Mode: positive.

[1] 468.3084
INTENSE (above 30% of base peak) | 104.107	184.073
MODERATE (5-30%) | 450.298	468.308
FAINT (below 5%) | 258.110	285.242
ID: Level 3: LPC 14:0 | C22H46NO7P | [M+H]+. The spectrum gives chain length, not branching or attachment site. Observed at 6.3 min.

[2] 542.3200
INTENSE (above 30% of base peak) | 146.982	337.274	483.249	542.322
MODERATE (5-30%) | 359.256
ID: Likely formula C26H50NO7P ([M+Na]+, ion C26H50NNaO7P+). Confidence 0.96. Observed at 6.6 min.

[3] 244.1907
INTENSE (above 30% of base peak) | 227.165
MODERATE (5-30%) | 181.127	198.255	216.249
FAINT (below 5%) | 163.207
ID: Ion formula C13H26NO3+; adduct and structure open. Confidence 0.93. Observed at 10.3 min.

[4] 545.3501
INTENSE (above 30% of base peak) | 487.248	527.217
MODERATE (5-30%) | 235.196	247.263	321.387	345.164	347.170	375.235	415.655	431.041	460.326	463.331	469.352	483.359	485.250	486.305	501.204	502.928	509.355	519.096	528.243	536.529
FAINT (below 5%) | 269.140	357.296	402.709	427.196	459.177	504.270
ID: No confident match or formula. Observed at 5.6 min.

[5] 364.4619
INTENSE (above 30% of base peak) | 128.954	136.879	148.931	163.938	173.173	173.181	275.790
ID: Not annotated. Observed at 11.3 min.

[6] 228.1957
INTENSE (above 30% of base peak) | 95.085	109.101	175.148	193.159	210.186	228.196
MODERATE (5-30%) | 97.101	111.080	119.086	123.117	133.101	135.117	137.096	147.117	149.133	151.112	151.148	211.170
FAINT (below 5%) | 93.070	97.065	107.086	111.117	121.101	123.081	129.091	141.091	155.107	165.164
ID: Ion formula C13H26NO2+; adduct and structure open. Class: Fatty Acyls. Confidence 1.00. Observed at 10.3 min.

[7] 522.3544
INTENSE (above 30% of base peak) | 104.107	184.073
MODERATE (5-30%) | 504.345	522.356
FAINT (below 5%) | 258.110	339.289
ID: Lipid: LPC 18:1 (C26H52NO7P, [M+H]+). The chain is known only by its carbons and double bonds. Observed at 8.1 min.

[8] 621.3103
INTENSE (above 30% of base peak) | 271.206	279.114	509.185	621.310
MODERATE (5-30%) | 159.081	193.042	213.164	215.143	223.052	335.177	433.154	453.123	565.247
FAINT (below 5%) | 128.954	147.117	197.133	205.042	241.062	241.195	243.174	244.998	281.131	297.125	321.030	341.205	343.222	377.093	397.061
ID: Likely formula C33H50O7P2 ([M+H]+, ion C33H51O7P2+). Confidence 0.96. Observed at 12.4 min.
Ranked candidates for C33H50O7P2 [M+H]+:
CC(C)(C)c1ccc(OP2OCC3(CO2)COP(=O)(Oc2ccc(C(C)(C)C)cc2C(C)(C)C)OC3)c(C(C)(C)C)c1, p=0.30
CC(C)(C)c1ccc(OP2(=O)OCC3(CO2)COP(=O)(c2ccc(C(C)(C)C)cc2C(C)(C)C)OC3)c(C(C)(C)C)c1 (in silico), p=0.04
not listed, p=0.66

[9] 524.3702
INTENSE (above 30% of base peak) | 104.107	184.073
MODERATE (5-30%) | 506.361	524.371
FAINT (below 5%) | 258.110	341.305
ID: Level 3: LPC 18:0 | C26H54NO7P | [M+H]+. Observed at 9.2 min.

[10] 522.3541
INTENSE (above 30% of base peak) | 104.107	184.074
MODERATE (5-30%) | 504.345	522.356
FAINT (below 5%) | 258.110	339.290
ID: LPC 18:1, C26H52NO7P, [M+H]+; lysophosphatidylcholine by its class-specific fragments. The chain is known only by its carbons and double bonds. Observed at 7.9 min.

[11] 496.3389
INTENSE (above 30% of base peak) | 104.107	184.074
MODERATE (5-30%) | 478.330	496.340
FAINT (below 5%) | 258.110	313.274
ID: LPC 16:0, C24H50NO7P, [M+H]+; lysophosphatidylcholine by its class-specific fragments. The spectrum gives chain length, not branching or attachment site. Observed at 7.7 min.

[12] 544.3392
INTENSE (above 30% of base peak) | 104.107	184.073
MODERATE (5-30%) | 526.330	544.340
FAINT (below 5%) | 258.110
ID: [M+H]+ of LPC 20:4, C28H50NO7P (rule-based lipid annotation). Observed at 6.6 min.

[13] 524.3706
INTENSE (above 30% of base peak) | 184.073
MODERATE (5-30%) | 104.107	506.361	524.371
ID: Main product ions: 506.361 C26H53NO6P+, 184.073 C5H15NO4P+, 104.107 C5H14NO+. LPC 18:0, C26H54NO7P, [M+H]+; lysophosphatidylcholine by its class-specific fragments. The spectrum gives chain length, not branching or attachment site. Observed at 8.9 min.

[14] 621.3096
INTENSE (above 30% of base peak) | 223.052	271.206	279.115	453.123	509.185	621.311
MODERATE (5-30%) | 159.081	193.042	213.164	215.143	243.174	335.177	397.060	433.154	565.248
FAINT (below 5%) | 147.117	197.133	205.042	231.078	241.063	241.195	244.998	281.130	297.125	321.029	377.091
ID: Assigned ions: 509.185 C25H35O7P2+, 453.123 C21H27O7P2+, 335.177 C19H28O3P+, 279.115 C15H20O3P+, 271.206 C19H27O+, 223.052 C11H12O3P+. Likely formula C33H50O7P2 ([M+H]+, ion C33H51O7P2+). Class: Benzene and substituted derivatives. Confidence 0.96. Observed at 12.2 min.
Ranked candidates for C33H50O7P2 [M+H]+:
CC(C)(C)c1ccc(OP2OCC3(CO2)COP(=O)(Oc2ccc(C(C)(C)C)cc2C(C)(C)C)OC3)c(C(C)(C)C)c1, p=0.30
CC(C)(C)c1ccc(OP2(=O)OCC3(CO2)COP(=O)(c2ccc(C(C)(C)C)cc2C(C)(C)C)OC3)c(C(C)(C)C)c1 (in silico), p=0.04
not listed, p=0.66

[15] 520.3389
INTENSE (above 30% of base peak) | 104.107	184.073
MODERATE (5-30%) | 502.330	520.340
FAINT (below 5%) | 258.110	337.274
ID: LPC 18:2, C26H50NO7P, [M+H]+; lysophosphatidylcholine by its class-specific fragments. Observed at 7.0 min.

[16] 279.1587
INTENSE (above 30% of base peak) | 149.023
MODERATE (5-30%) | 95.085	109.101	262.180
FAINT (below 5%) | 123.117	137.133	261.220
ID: Fragment formulas: 149.023 C8H5O3+, 109.101 C8H13+, 95.085 C7H11+. [M+H]+ of C16H22O4. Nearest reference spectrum Dibutyl phthalate, O(CCCC)C(=O)c1ccccc1C(=O)OCCCC; the fit is partial, so an isomer is as likely. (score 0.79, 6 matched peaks). Observed at 9.7 min.

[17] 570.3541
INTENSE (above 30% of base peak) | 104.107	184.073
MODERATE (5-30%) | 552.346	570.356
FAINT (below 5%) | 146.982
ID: Lipid LPC 22:5 (C30H52NO7P, [M+H]+); chains and positions are not fixed. Confidence 0.91. Observed at 7.0 min.

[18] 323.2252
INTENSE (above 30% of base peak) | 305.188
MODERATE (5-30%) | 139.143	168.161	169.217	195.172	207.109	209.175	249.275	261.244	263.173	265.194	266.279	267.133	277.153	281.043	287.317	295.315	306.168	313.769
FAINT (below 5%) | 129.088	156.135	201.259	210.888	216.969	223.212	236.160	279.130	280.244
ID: No confident match or formula. Observed at 11.5 min.

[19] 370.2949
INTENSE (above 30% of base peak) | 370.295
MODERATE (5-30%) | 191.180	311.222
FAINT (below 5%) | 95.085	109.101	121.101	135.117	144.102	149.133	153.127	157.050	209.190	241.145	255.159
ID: Ion formula C21H40NO4+; adduct and structure open. Confidence 1.00. Observed at 5.1 min.

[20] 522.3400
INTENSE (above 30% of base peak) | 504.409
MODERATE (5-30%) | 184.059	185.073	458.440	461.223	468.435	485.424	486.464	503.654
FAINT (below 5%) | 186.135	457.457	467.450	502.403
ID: No annotation. Observed at 7.0 min.

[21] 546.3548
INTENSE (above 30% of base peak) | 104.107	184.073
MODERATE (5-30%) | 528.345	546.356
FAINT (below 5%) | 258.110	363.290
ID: Main product ions: 528.345 C28H51NO6P+, 184.073 C5H15NO4P+, 104.107 C5H14NO+. Lipid: LPC 20:3 (C28H52NO7P, [M+H]+). Double-bond position and branching are not determined. Observed at 7.2 min.

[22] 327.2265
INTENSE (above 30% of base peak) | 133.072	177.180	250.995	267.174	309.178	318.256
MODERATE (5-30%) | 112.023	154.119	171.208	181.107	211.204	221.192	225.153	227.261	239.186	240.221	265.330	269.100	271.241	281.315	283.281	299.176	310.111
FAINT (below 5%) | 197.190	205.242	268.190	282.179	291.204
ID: No confident match or formula. Observed at 9.7 min.

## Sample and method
Organism or sample type: Homo sapiens
Instrument: LTQ Velos ETD
Study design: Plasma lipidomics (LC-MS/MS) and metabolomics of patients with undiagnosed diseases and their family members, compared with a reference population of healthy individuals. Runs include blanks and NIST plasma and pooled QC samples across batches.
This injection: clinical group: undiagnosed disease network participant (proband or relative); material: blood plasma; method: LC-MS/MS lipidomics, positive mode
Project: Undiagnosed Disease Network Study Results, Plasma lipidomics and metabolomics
